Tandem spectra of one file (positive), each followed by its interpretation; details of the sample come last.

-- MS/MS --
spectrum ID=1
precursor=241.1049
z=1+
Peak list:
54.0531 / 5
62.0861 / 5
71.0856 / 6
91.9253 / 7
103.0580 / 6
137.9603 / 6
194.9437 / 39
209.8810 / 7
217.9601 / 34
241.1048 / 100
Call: Unknown. Eluted at 110 s.

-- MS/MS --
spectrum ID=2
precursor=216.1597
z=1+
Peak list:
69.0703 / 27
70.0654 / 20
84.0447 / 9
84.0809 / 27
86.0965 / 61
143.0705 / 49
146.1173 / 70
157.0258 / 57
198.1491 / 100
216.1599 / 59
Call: Likely formula C11H21NO3 ([M+H]+, ion C11H22NO3+). Confidence 0.85. Eluted at 121 s.

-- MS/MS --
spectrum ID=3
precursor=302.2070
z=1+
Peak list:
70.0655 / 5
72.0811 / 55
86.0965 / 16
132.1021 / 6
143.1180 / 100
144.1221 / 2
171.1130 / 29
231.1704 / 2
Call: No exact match. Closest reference: H-Leu-Ile-OH, CCC(C)C(NC(=O)C(N)CC(C)C)C(=O)O ([M+H]+ 245.1860), shifted by +57.0215 (+C2H3NO). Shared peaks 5, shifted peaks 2. So [M+H]+ of C14H27N3O4. Treat the relationship as a lead only. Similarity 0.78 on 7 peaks. Eluted at 122 s.

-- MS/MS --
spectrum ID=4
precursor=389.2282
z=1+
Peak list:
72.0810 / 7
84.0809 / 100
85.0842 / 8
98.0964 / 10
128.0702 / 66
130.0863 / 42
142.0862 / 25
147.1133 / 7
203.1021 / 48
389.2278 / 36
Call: Likely formula C18H32N2O7 ([M+H]+, ion C18H33N2O7+). Class: Carboxylic acids and derivatives. Confidence 0.93. Eluted at 109 s.

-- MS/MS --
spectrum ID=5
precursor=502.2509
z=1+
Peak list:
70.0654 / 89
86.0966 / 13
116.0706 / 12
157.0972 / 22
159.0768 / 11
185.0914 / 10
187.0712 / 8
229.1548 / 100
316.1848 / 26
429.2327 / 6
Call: Likely formula C21H35N5O9 ([M+H]+, ion C21H36N5O9+). Confidence 0.94. Eluted at 119 s.

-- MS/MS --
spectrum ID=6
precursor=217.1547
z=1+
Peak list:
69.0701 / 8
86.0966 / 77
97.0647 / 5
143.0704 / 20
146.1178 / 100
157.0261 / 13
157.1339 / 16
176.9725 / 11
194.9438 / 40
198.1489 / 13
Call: Peaks explained: 157.1339 C8H17N2O+, 146.1178 C7H16NO2+, 143.0704 C7H11O3+, 86.0966 C5H12N+. Likely formula C10H20N2O3 ([M+H]+, ion C10H21N2O3+). Class: Carboxylic acids and derivatives. Confidence 0.94. Eluted at 120 s.

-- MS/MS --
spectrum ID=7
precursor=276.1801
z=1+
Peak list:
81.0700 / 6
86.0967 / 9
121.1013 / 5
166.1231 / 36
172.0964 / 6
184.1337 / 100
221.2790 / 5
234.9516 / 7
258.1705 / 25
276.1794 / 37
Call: Fragment formulas: 258.1705 C13H24NO4+, 184.1337 C10H18NO2+, 166.1231 C10H16NO+. Likely formula C13H25NO5 ([M+H]+, ion C13H26NO5+). Confidence 0.78. Eluted at 118 s.

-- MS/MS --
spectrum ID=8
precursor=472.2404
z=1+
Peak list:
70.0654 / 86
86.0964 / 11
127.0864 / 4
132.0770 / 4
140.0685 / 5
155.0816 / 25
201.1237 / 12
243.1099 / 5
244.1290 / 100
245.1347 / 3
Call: Ion formula C20H34N5O8+; adduct and structure open. Class: Polypeptides. Confidence 0.95. Eluted at 125 s.

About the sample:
Sample origin: Mus musculus
MS platform: Q Exactive
Study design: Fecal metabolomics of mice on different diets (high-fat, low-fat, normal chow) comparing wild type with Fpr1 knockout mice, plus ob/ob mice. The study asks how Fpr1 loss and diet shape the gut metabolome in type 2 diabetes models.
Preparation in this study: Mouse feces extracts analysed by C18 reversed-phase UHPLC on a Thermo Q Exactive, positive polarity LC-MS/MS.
Material: feces
Medium: high-fat diet
Data set: SEED - Fpr1
Keywords: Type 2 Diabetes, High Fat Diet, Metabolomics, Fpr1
